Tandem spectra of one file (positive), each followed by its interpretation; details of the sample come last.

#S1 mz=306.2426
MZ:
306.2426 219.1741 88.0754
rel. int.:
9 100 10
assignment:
[C19H32NO2+ precursor] [C15H23O+ (C4H9NO lost)] [C4H10NO+]
Annotation: Composition C19H32NO2+; not identified further. (p = 1.00). RT 870 s.

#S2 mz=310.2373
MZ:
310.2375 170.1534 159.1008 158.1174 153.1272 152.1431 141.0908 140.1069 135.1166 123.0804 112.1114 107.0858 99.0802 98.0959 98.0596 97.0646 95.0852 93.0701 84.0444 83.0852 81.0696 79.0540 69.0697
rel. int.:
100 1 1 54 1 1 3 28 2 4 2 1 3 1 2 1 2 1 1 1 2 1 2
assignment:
[C18H32NO3+ precursor] - - [C8H16NO2+] - - [C8H13O2+] [C8H14NO+] [C10H15+] [C8H11O+] - - [C6H11O+] - - - [C7H11+] - - - - - -
Annotation: Composition C18H32NO3+; not identified further. (p = 0.99). RT 875 s.

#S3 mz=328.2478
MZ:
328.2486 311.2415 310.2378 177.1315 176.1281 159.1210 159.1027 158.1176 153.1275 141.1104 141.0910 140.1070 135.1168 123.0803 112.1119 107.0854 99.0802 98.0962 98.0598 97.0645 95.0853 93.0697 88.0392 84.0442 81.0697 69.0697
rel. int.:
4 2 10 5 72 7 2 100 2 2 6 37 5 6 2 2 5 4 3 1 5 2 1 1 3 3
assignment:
[C18H34NO4+ precursor] - [C18H32NO3+ (H2O lost)] - [C8H18NO3+] - - [C8H16NO2+] - - - [C8H14NO+] [C10H15+] [C8H11O+] [C7H14N+] [C8H11+] - - - - - - - - - -
Annotation: C18H33NO4, [M+H]+, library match (level 2). SMILES CC1CCCCCCCC(=O)NC(CC(C)C)C(O)CC(=O)O1. RT 877 s.

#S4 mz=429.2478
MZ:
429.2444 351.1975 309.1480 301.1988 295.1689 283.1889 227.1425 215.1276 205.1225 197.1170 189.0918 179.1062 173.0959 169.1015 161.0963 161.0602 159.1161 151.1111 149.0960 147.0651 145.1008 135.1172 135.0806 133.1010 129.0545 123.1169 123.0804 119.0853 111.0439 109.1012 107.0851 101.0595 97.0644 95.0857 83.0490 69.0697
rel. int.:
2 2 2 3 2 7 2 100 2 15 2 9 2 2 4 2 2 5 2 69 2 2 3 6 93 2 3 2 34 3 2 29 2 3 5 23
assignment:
[C22H37O8+ precursor] - - - - [C16H27O4+] - [C11H19O4+] - [C11H17O3+] - [C11H15O2+] - - - - - [C10H15O+] - [C6H11O4+] - - - [C10H13+] [C6H9O3+] - - - [C6H7O2+] - - [C5H9O2+] - - [C5H7O+] [C5H9+]
Annotation: Composition C22H37O8+; not identified further. (p = 0.99). RT 882 s.

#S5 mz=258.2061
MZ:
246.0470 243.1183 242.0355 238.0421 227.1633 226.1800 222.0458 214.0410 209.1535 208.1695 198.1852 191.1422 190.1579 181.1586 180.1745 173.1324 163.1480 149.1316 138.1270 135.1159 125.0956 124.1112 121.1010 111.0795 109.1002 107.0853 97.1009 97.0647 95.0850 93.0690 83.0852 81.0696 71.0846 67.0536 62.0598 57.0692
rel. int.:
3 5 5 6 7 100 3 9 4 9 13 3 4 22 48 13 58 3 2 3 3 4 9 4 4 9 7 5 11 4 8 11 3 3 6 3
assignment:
- - - - [C13H23O3+ (CH5N lost)] [C13H24NO2+ (CH4O lost)] - - [C13H21O2+ (CH7NO lost)] [C13H22NO+ (CH6O2 lost)] [C12H24NO+ (C2H4O2 lost)] - - [C12H21O+ (C2H7NO2 lost)] [C12H22N+ (C2H6O3 lost)] [C13H17+ (CH11NO3 lost)] [C12H19+ (C2H9NO3 lost)] - - - - - [C9H13+] - [C8H13+] [C8H11+] [C7H13+] [C6H9O+] [C7H11+] - [C6H11+] [C6H9+] - - [C2H8NO+] -
Annotation: Ion C14H28NO3+, likely [M+H]+ of C14H27NO3; structure open. (p = 0.98). RT 886 s.
Chance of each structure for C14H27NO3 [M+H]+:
  COC(=O)CCCCCCCCCCCC(N)=O (in silico): 0.09
  14-amino-14-oxotetradecanoic acid, NC(=O)CCCCCCCCCCCCC(=O)O (in silico): 0.03
  not listed: 0.88

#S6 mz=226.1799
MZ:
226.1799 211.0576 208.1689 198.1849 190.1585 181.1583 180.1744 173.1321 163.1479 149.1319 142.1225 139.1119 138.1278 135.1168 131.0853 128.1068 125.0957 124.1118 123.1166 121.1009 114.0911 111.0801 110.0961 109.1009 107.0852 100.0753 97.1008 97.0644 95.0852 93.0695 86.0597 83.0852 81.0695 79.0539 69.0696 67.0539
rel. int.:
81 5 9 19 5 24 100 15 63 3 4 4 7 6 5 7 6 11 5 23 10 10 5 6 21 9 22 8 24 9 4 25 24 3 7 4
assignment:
[C13H24NO2+ precursor] - [C13H22NO+ (H2O lost)] - [C13H20N+ (2 H2O lost)] [C12H21O+ (CH3NO lost)] [C12H22N+ (CH2O2 lost)] [C13H17+ (2 H2O + NH3 lost)] [C12H19+ (CH5NO2 lost)] [C11H17+ (C2H7NO2 lost)] - [C9H15O+ (C4H9NO lost)] [C9H16N+ (C4H8O2 lost)] [C10H15+ (C3H9NO2 lost)] [C10H11+ (C3H13NO2 lost)] [C7H14NO+ (C6H10O lost)] [C8H13O+] [C8H14N+] [C9H15+] [C9H13+] [C6H12NO+] [C7H11O+] [C7H12N+] [C8H13+] [C8H11+] [C5H10NO+] [C7H13+] [C6H9O+] [C7H11+] [C7H9+] - [C6H11+] [C6H9+] [C6H7+] - -
Annotation: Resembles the [M+H-H2O]+ spectrum of Brassylic acid (O=C(O)CCCCCCCCCCCC(=O)O, m/z 227.1642); the precursor differs by +HN -O. Ion formula C13H24NO2+. The link is tentative. Possibly an in-source product of S5. RT 889 s.

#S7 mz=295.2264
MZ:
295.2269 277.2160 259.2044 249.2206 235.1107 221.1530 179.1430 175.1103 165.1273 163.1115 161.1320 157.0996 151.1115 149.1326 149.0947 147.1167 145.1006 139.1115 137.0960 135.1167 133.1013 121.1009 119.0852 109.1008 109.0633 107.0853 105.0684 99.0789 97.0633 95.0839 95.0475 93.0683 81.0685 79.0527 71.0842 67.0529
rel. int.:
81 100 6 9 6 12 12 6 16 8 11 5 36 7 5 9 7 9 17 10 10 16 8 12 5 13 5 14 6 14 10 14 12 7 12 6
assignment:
[C18H31O3+ precursor] [C18H29O2+ (H2O lost)] [C18H27O+ (2 H2O lost)] [C17H29O+ (CH2O2 lost)] - [C14H21O2+ (C4H10O lost)] [C12H19O+] - [C11H17O+] [C11H15O+] [C12H17+] - [C10H15O+] [C11H17+] - [C11H15+] [C11H13+] [C9H15O+] [C9H13O+] [C10H15+] [C10H13+] [C9H13+] [C9H11+] [C8H13+] - [C8H11+] - - - - - - - - - -
Annotation: Ion C18H31O3+, likely [M+H]+ of C18H30O3; structure open. (p = 0.99). RT 890 s.

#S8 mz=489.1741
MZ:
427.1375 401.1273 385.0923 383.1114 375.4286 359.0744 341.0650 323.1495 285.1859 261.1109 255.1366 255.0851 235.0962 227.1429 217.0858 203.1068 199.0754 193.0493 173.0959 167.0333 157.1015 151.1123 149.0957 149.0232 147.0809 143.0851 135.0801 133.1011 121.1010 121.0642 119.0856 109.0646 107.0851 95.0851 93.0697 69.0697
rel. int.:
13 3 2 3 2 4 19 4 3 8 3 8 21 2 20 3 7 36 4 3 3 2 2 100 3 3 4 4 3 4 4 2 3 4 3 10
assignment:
[C23H23O8+ (C2H6O2 lost)] - - - - [C18H15O8+] [C18H13O7+] [C17H23O6+] - [C15H17O4+] - [C12H15O6+] [C13H15O4+] - [C13H13O3+] - [C13H11O2+] [C10H9O4+] - - - - - [C8H5O3+] - - - [C10H13+] - - - - - - - [C5H9+]
Annotation: Ion C25H29O10+, likely [M+H]+ of C25H28O10; structure open. (p = 0.90). RT 894 s.

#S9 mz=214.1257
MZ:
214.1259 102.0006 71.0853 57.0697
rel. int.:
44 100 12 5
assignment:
[C11H20NOS+ precursor] [C3H4NOS+] [C5H11+ (*CCCCC)] [C4H9+ (*CCCC)]
Annotation: Best structure, with high confidence: Octhilinone, CCCCCCCCn1sccc1=O (C11H19NOS, [M+H]+). (p = 0.97). RT 911 s.
Chance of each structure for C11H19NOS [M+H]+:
  Octhilinone, CCCCCCCCn1sccc1=O: 0.97
  not listed: 0.03

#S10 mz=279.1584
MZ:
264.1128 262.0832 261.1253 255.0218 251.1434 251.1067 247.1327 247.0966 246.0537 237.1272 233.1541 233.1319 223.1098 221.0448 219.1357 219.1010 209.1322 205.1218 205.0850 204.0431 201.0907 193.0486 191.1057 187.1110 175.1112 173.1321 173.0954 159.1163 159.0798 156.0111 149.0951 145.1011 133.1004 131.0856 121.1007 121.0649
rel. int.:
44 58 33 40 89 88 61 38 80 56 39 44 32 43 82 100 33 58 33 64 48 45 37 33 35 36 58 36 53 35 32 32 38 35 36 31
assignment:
- - - - - - [C15H19O3+ (CH4O lost)] - - - [C15H21O2+ (CH2O2 lost)] - - - - [C13H15O3+ (C3H8O lost)] - [C13H17O2+ (C3H6O2 lost)] [C12H13O3+ (C4H10O lost)] - [C13H13O2+ (C3H10O2 lost)] [C10H9O4+ (C6H14 lost)] [C12H15O2+ (C4H8O2 lost)] [C13H15O+ (C3H8O3 lost)] [C12H15O+] [C13H17+] [C12H13O+] [C12H15+] [C11H11O+] - [C10H13O+] [C11H13+] [C10H13+] [C10H11+] [C9H13+] [C8H9O+]
Annotation: Composition C16H23O4+; not identified further. (p = 0.94). RT 912 s.

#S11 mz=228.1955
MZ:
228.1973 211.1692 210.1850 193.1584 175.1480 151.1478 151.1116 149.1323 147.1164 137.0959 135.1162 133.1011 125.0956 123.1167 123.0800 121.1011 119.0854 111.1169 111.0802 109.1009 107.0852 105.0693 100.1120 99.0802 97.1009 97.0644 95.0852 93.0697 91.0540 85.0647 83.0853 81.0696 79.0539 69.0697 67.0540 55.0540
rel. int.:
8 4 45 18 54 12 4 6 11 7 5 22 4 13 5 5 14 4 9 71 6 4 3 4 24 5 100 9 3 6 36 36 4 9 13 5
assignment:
[C13H26NO2+ precursor] [C13H23O2+ (NH3 lost)] [C13H24NO+ (H2O lost)] [C13H21O+ (H2O + NH3 lost)] [C13H19+ (2 H2O + NH3 lost)] [C11H19+ (C2H7NO2 lost)] [C10H15O+ (C3H11NO lost)] [C11H17+ (C2H9NO2 lost)] [C11H15+ (C2H11NO2 lost)] - [C10H15+ (C3H11NO2 lost)] [C10H13+ (C3H13NO2 lost)] - [C9H15+] [C8H11O+] [C9H13+] [C9H11+] - [C7H11O+] [C8H13+] [C8H11+] - - - [C7H13+] [C6H9O+] [C7H11+] [C7H9+] - [C5H9O+] [C6H11+] [C6H9+] - [C5H9+] [C5H7+] [C4H7+]
Annotation: Composition C13H26NO2+; not identified further. Class: Fatty Acyls. (p = 1.00). RT 920 s.

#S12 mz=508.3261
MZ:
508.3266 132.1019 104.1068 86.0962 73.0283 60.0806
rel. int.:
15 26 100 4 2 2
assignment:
[C28H46NO7+ precursor] [C6H14NO2+] [C5H14NO+] - - -
Annotation: Composition C28H46NO7+; not identified further. (p = 0.93). RT 922 s.

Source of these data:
Source given for the study: environmental samples
Mass spectrometer: Q Exactive
Preparation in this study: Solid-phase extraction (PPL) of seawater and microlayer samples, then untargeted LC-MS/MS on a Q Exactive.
Sample metadata: extract: solid-phase extraction (PPL); setting: seaspray mesocosm; material: dissolved organic matter
Study: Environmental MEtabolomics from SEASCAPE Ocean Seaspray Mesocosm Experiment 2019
